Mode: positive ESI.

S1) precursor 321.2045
321.2039 [14] C19H29O4+ (precursor); 303.1946 [6] C19H27O3+ (loss of H2O); 285.1843 [8] C19H25O2+ (loss of 2 H2O); 275.2003 [29] C18H27O2+ (loss of CH2O2); 257.1896 [100] C18H25O+ (loss of CH2O2 + H2O); 239.1790 [30] C18H23+ (loss of CH6O4); 237.1483 [12]; 229.1947 [16] C17H25+ (loss of C2H4O4); 219.1373 [7] C14H19O2+ (loss of C5H10O2); 183.1166 [10]; 175.1112 [6] C12H15O+ (loss of C7H14O3); 173.1323 [81] C13H17+ (loss of C6H12O4); 171.1168 [27] C13H15+ (loss of C6H14O4); 167.1065 [37] C10H15O2+ (loss of C9H14O2); 159.1165 [15] C12H15+ (loss of C7H14O4); 149.1325 [6] C11H17+ (loss of C8H12O4); 149.0960 [21] C10H13O+ (loss of C9H16O3); 147.1169 [30] C11H15+ (loss of C8H14O4); 145.1013 [7] C11H13+ (loss of C8H16O4); 133.1012 [7] C10H13+ (loss of C9H16O4); 121.1011 [24] C9H13+; 119.0854 [7] C9H11+; 111.0805 [9] C7H11O+; 109.1012 [8] C8H13+; 107.0855 [29] C8H11+; 97.0646 [10]; 95.0853 [10] C7H11+; 81.0698 [7]
-> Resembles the [M+H]+ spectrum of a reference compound (C=CC1(C)CC(O)C2(CCC3C(C)(C(=O)O)CCCC3(C)C2=O)C1, m/z 335.2217); the precursor differs by -CH2. Ion C19H29O4+, neutral C19H28O4. The formula is firmer than the structure. RT = 349 s

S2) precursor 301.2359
265.2159 [39] C17H29O2+ (loss of 2 H2O); 255.2105 [64]; 221.1898 [34] C15H25O+ (loss of C2H8O3); 191.1793 [17] C14H23+ (loss of C3H10O4); 173.1322 [32]; 159.1168 [20] C12H15+ (loss of C5H18O4); 149.1325 [32] C11H17+ (loss of C6H16O4); 147.1167 [48] C11H15+ (loss of C6H18O4); 135.1167 [79] C10H15+ (loss of C7H18O4); 133.1011 [59] C10H13+ (loss of C7H20O4); 123.1166 [40] C9H15+ (loss of C8H18O4); 123.0801 [18] C8H11O+ (loss of C9H22O3); 121.1010 [100] C9H13+ (loss of C8H20O4); 119.0853 [17] C9H11+ (loss of C8H22O4); 113.0710 [29]; 111.0804 [17] C7H11O+ (loss of C10H22O3); 109.1011 [58] C8H13+ (loss of C9H20O4); 107.0855 [51] C8H11+ (loss of C9H22O4); 97.1012 [21] C7H13+; 97.0648 [21] C6H9O+; 95.0854 [77] C7H11+; 93.0698 [38] C7H9+; 83.0855 [34] C6H11+; 81.0698 [69] C6H9+; 79.0542 [17] C6H7+; 69.0699 [55] C5H9+; 67.0544 [32] C5H7+; 57.0702 [17] C4H9+
-> C17H33O4+; most likely C17H32O4 as [M+H]+. No structure assigned. (p = 0.84). RT = 351 s

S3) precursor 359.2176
359.2188 [100] C20H32NaO4+ (precursor); 341.2824 [20]; 341.2095 [15] C20H30NaO3+ (loss of H2O); 323.1978 [28]; 317.2103 [6] C20H29O3+ (loss of H3NaO); 271.2071 [1]; 253.1953 [2] C19H25+ (loss of CH7NaO4); 241.1951 [1] C18H25+ (loss of C2H7NaO4); 231.1736 [2] C16H23O+ (loss of C4H9NaO3); 227.1796 [2] C17H23+ (loss of C3H9NaO4); 213.1635 [5] C16H21+ (loss of C4H11NaO4); 203.9841 [1]; 201.1633 [1] C15H21+ (loss of C5H11NaO4); 173.1325 [2] C13H17+ (loss of C7H15NaO4); 159.1162 [2] C12H15+; 147.1170 [2] C11H15+; 145.1021 [1]; 137.0590 [3] C8H9O2+; 135.8655 [1]; 135.1166 [3] C10H15+; 121.1011 [1] C9H13+; 109.1014 [1] C8H13+; 107.0856 [1] C8H11+; 95.0853 [2] C7H11+; 88.0757 [6]; 85.0648 [6] C5H9O+; 83.0854 [1] C6H11+; 81.0700 [1] C6H9+
-> C20H32NaO4+; most likely C20H32O4 as [M+Na]+. No structure assigned. (p = 1.00). RT = 354 s.
Possible structures for C20H32O4 [M+Na]+ (probability): PGB1, CCCCCC(O)C=CC1=C(CCCCCCC(=O)O)C(=O)CC1, p=18% | CC12CCC(O)CC1CCC1C2CC(O)C2(C)C(C(=O)O)CCC12, p=6% | CC1(C(=O)O)CCCC2(C)C3CCC4CC3(CCC12)CC4(O)CO, p=5% | not listed, p=71%

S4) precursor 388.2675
195.1373 [3]; 135.1166 [5] C10H15+; 134.0447 [100] C4H8NO4+; 121.1010 [3]; 116.0344 [15] C4H6NO3+; 95.0853 [4]; 88.0393 [27] C3H6NO2+; 81.0699 [5] C6H9+; 74.0237 [6] C2H4NO2+
-> C20H38NO6+; most likely C20H37NO6 as [M+H]+. No structure assigned. Class: Carboxylic acids and derivatives. (p = 0.99). RT = 355 s

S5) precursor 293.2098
293.2090 [69] C18H29O3+ (precursor); 275.2001 [100] C18H27O2+ (loss of H2O); 223.1329 [29]; 163.1116 [41] C11H15O+ (loss of C7H14O2); 155.1067 [37]; 151.1120 [39] C10H15O+ (loss of C8H14O2); 149.0960 [40] C10H13O+ (loss of C8H16O2); 147.1169 [24] C11H15+ (loss of C7H14O3); 145.1012 [31] C11H13+ (loss of C7H16O3); 137.0960 [24] C9H13O+ (loss of C9H16O2); 135.1168 [25] C10H15+ (loss of C8H14O3); 133.1011 [30] C10H13+ (loss of C8H16O3); 125.0959 [31] C8H13O+ (loss of C10H16O2); 123.0800 [21] C8H11O+ (loss of C10H18O2); 121.1012 [24] C9H13+ (loss of C9H16O3); 119.0858 [29] C9H11+ (loss of C9H18O3); 109.1012 [28] C8H13+ (loss of C10H16O3); 107.0854 [83] C8H11+ (loss of C10H18O3); 105.0697 [22] C8H9+ (loss of C10H20O3); 97.1008 [24] C7H13+ (loss of C11H16O3); 97.0649 [23] C6H9O+ (loss of C12H20O2); 95.0853 [50] C7H11+ (loss of C11H18O3); 95.0490 [54] C6H7O+ (loss of C12H22O2); 93.0699 [27] C7H9+; 83.0854 [24] C6H11+; 81.0699 [37] C6H9+; 69.0700 [23] C5H9+; 67.0544 [22] C5H7+
-> [M+H-2H2O]+ of FA 18:2;O3, C18H32O5; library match, given at the level the spectrum supports. RT = 356 s

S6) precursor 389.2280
389.2289 [100] C21H34NaO5+ (precursor); 371.2566 [8]; 371.2151 [2]; 353.2476 [11]; 335.2363 [10]; 329.2079 [52] C19H30NaO3+ (loss of C2H4O2); 177.1276 [2]; 149.0960 [2]; 119.0856 [2]; 109.0647 [9] C7H9O+; 97.0647 [9] C6H9O+; 95.0853 [2]; 81.0698 [2]
-> C21H34NaO5+; most likely C21H34O5 as [M+Na]+. No structure assigned. (p = 0.94). RT = 359 s

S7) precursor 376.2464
376.2489 [67] C22H34NO4+ (precursor); 317.2105 [19] C20H29O3+ (loss of C2H5NO); 316.2267 [100] C20H30NO2+ (loss of C2H4O2); 299.2001 [11] C20H27O2+ (loss of C2H7NO2); 289.2158 [5] C19H29O2+ (loss of C3H5NO2); 288.1963 [5] C18H26NO2+ (loss of C4H8O2); 271.2051 [30] C19H27O+ (loss of C3H7NO3); 270.2208 [5] C19H28N+ (loss of C3H6O4); 253.1946 [11] C19H25+ (loss of C3H9NO4); 243.2106 [3]; 211.1487 [4]; 201.1638 [14] C15H21+ (loss of C7H13NO4); 199.1480 [3]; 197.1328 [3]; 164.1073 [3]; 162.1275 [5] C11H16N+; 148.1119 [11] C10H14N+; 139.0366 [8]; 94.0651 [4] C6H8N+
-> C22H34NO4+; most likely C22H33NO4 as [M+H]+. No structure assigned. (p = 0.82). RT = 360 s.
Possible structures for C22H33NO4 [M+H]+ (probability): CC(=O)ON=C1CC23CCC4C(C)(C(=O)O)CCCC4(C)C2CCC1(C)C3 (in silico), p=20% | not listed, p=80%

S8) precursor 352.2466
352.2508 [25] C20H34NO4+ (precursor); 333.2027 [5]; 317.2117 [6] C20H29O3+ (loss of H2O + NH3); 299.2013 [8] C20H27O2+ (loss of 2 H2O + NH3); 289.2150 [11] C19H29O2+ (loss of CH5NO2); 271.2047 [96] C19H27O+ (loss of CH7NO3); 253.1946 [25] C19H25+ (loss of CH9NO4); 243.2107 [21] C18H27+ (loss of C2H7NO4); 211.1479 [9]; 207.1390 [8]; 201.1639 [100] C15H21+ (loss of C5H13NO4); 199.1479 [9]; 197.1317 [10]; 195.1012 [11] C11H15O3+ (loss of C9H19NO); 189.1273 [6] C13H17O+ (loss of C7H17NO3); 187.1484 [7] C14H19+ (loss of C6H15NO4); 173.1330 [10] C13H17+ (loss of C7H17NO4); 161.1327 [8] C12H17+ (loss of C8H17NO4); 159.1168 [6] C12H15+ (loss of C8H19NO4); 149.0961 [31] C10H13O+; 147.1169 [10] C11H15+; 131.0852 [11] C10H11+; 121.1008 [11] C9H13+; 119.0856 [9] C9H11+; 109.1013 [25] C8H13+; 95.0853 [6] C7H11+; 83.0855 [12] C6H11+; 81.0698 [7] C6H9+
-> Composition C20H34NO4+; not identified further. (p = 1.00). RT = 360 s

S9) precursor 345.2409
345.2410 [4] C22H33O3+ (precursor); 187.1124 [4]; 175.1116 [45] C12H15O+ (loss of C10H18O2); 163.0753 [14] C10H11O2+ (loss of C12H22O); 149.0960 [10] C10H13O+ (loss of C12H20O2); 145.0646 [9] C10H9O+; 135.1165 [4]; 133.0647 [100] C9H9O+; 109.1012 [19] C8H13+; 95.0853 [5] C7H11+
-> Composition C22H33O3+; not identified further. (p = 1.00). RT = 360 s

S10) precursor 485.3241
441.3003 [100] C28H41O4+ (loss of C2H4O); 439.3192 [28] C29H43O3+ (loss of CH2O2); 423.2864 [8]; 421.3091 [64] C29H41O2+ (loss of CH2O2 + H2O); 403.3023 [7]; 395.2943 [10] C27H39O2+ (loss of C3H6O3); 367.2635 [18] C25H35O2+ (loss of C5H10O3); 259.1699 [7] C17H23O2+; 241.1951 [10] C18H25+; 229.1586 [9] C16H21O+; 215.1423 [21] C15H19O+; 213.1635 [9] C16H21+; 187.1482 [55] C14H19+; 187.1114 [8] C13H15O+; 173.1323 [20] C13H17+; 161.1322 [37] C12H17+; 159.1164 [18] C12H15+; 145.1018 [7] C11H13+; 135.1162 [8] C10H15+; 133.1010 [18] C10H13+; 123.0802 [11] C8H11O+; 121.1012 [16] C9H13+; 119.0855 [25] C9H11+; 107.0855 [42] C8H11+; 105.0698 [8] C8H9+; 99.0804 [9] C6H11O+; 95.0854 [8] C7H11+; 93.0699 [8] C7H9+
-> Composition C30H45O5+; not identified further. (p = 1.00). RT = 364 s

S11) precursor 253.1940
253.1947 [100] C19H25+ (precursor); 238.1713 [1]; 225.1633 [1] C17H21+ (loss of C2H4); 211.1478 [22] C16H19+ (loss of C3H6); 210.1398 [4] C16H18+•; 197.1324 [14] C15H17+ (loss of C4H8); 189.0542 [2]; 185.1322 [2] C14H17+ (loss of C5H8); 183.1167 [9] C14H15+ (loss of C5H10); 173.1324 [14] C13H17+ (loss of C6H8); 171.1167 [4] C13H15+ (loss of C6H10); 169.1011 [8] C13H13+ (loss of C6H12); 159.1167 [18] C12H15+ (loss of C7H10); 155.0854 [14] C12H11+ (loss of C7H14); 149.0118 [1]; 147.1169 [2] C11H15+ (loss of C8H10); 143.0856 [2] C11H11+ (loss of C8H14); 141.0697 [6] C11H9+ (loss of C8H16); 133.1011 [3] C10H13+ (loss of C9H12); 131.0856 [2] C10H11+ (loss of C9H14); 129.0698 [3] C10H9+ (loss of C9H16); 117.0698 [3] C9H9+ (loss of C10H16); 107.0854 [1] C8H11+ (loss of C11H14); 95.0855 [7] C7H11+ (loss of C12H14); 83.0857 [1] C6H11+ (loss of C13H14); 81.0698 [5] C6H9+ (loss of C13H16); 69.0700 [1] C5H9+ (loss of C14H16); 55.0545 [1] C4H7+ (loss of C15H18)
-> Composition C19H25+; not identified further. (p = 1.00). RT = 366 s

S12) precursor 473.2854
473.2865 [100] C26H42NaO6+ (precursor); 455.2775 [3] C26H40NaO5+ (loss of H2O); 429.2972 [15] C25H42NaO4+ (loss of CO2); 357.2003 [6]; 279.1556 [4] C14H24NaO4+ (loss of C12H18O2); 278.1490 [14]; 261.1465 [7] C14H22NaO3+; 260.1380 [3]; 219.1350 [3] C12H20NaO2+; 218.1266 [3]; 205.1201 [7] C11H18NaO2+; 191.0677 [60] C9H12NaO3+; 189.0886 [3] C10H14NaO2+; 163.0729 [8] C8H12NaO2+; 163.0365 [3] C7H8NaO3+; 139.0727 [3] C6H12NaO2+; 88.0392 [5]; 86.0964 [3]
-> Composition C26H42NaO6+; not identified further. Another ion of the same compound would help confirm this. (p = 0.93). RT = 366 s

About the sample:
Species: Mandrillus sphinx
Acquired on: Q Exactive
Extract: 50% methanol
Method: LC-MS/MS, Q Exactive, DDA
Material: feces
Title: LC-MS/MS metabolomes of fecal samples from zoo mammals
